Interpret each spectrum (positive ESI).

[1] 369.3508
369.3511 100 C27H45+ precursor
95.0859 48 C7H11+
147.1166 48 C11H15+
81.0703 32 C6H9+
109.1014 31 C8H13+
161.1322 31 C12H17+
67.0548 23 C5H7+
93.0702 21 C7H9+
107.0859 19 C8H11+
133.1011 19 C10H13+
69.0704 19 C5H9+
83.0862 16 C6H11+
135.1168 16 C10H15+
119.0857 15 C9H11+
-> Composition C27H45+; not identified further. Likely class: Steroids and steroid derivatives. (p = 1.00). tR 0.4 min.

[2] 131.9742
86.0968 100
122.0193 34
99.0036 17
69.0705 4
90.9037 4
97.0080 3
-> No confident match or formula. tR 0.4 min.

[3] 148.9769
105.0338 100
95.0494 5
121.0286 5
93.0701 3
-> Not annotated. tR 0.5 min.

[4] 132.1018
86.0969 100 C5H12N+ (loss of CH2O2)
122.0194 46
99.0036 22
69.0705 7 C5H9+ (loss of CH5NO2)
97.0081 5
90.9037 4
132.1025 4 C6H14NO2+ precursor
-> Ion C6H14NO2+, likely [M+H]+ of C6H13NO2; structure open. Likely class: Carboxylic acids and derivatives. (p = 0.99). tR 0.5 min.
Chance of each structure for C6H13NO2 [M+H]+: Leucine, CC(C)CC(N)C(=O)O: 0.15; Isoleucine, CCC(C)C(N)C(=O)O: 0.13; Norleucine, CCCCC(N)C(=O)O: 0.03; none of these: 0.69

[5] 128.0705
82.0656 100 C5H8N+ (loss of CH2O2)
128.0707 65 C6H10NO2+ precursor
57.0454 30
55.0549 14 C4H7+ (loss of C2H3NO2)
100.0758 10 C5H10NO+ (loss of CO)
86.0604 9 C4H8NO+ (loss of C2H2O)
110.0601 6 C6H8NO+ (loss of H2O)
86.9561 4
83.0496 3
-> Composition C6H10NO2+; not identified further. (p = 1.00). tR 0.5 min.

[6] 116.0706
70.0657 100 C4H8N+ (loss of CH2O2)
116.0707 30 C5H10NO2+ precursor
74.9381 15
93.0370 10
92.9486 9
56.9655 6
88.0761 5 C4H10NO+ (loss of CO)
75.0266 4
74.0607 3
98.0603 3
-> Ion C5H10NO2+, likely [M+H]+ of C5H9NO2; structure open. (p = 0.93). tR 0.6 min.
Chance of each structure for C5H9NO2 [M+H]+: Proline, O=C(O)C1CCCN1: 0.39; none of these: 0.61

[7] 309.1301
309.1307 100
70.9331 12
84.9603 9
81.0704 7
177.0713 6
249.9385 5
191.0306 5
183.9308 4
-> Unknown. tR 0.6 min.

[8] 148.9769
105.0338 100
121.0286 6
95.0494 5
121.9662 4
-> No confident match or formula. tR 0.7 min.

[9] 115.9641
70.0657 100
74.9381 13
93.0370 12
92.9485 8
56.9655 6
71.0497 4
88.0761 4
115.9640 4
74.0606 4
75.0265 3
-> Not annotated. tR 0.7 min.

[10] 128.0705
82.0656 100 C5H8N+ (loss of CH2O2)
128.0707 67 C6H10NO2+ precursor
57.0454 32
55.0550 16 C4H7+ (loss of C2H3NO2)
100.0760 12 C5H10NO+ (loss of CO)
86.0605 9 C4H8NO+ (loss of C2H2O)
110.0604 5 C6H8NO+ (loss of H2O)
-> Composition C6H10NO2+; not identified further. (p = 1.00). tR 0.7 min.

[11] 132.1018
86.0969 100 C5H12N+ (loss of CH2O2)
122.0193 64
99.0036 32
97.0079 7
90.9035 6
69.0703 5 C5H9+ (loss of CH5NO2)
86.0604 3
-> Ion C6H14NO2+, likely [M+H]+ of C6H13NO2; structure open. Likely class: Carboxylic acids and derivatives. (p = 0.99). tR 0.9 min.
Chance of each structure for C6H13NO2 [M+H]+: Leucine, CC(C)CC(N)C(=O)O: 0.15; Isoleucine, CCC(C)C(N)C(=O)O: 0.13; Norleucine, CCCCC(N)C(=O)O: 0.03; none of these: 0.69

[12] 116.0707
70.0657 100 C4H8N+ (loss of CH2O2)
116.0708 31 C5H10NO2+ precursor
93.0370 16
74.9381 15
92.9486 8
56.9655 6
75.0267 5
98.0605 4 C5H8NO+ (loss of H2O)
88.0761 4
71.0497 4
74.0606 4
-> Ion C5H10NO2+, likely [M+H]+ of C5H9NO2; structure open. (p = 0.93). tR 1.0 min.
Chance of each structure for C5H9NO2 [M+H]+: Proline, O=C(O)C1CCCN1: 0.39; none of these: 0.61

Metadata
Acquired on: Q Exactive Plus
Study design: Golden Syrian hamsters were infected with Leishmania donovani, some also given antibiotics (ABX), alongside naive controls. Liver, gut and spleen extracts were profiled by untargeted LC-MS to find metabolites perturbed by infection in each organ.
Run type: blank
Method: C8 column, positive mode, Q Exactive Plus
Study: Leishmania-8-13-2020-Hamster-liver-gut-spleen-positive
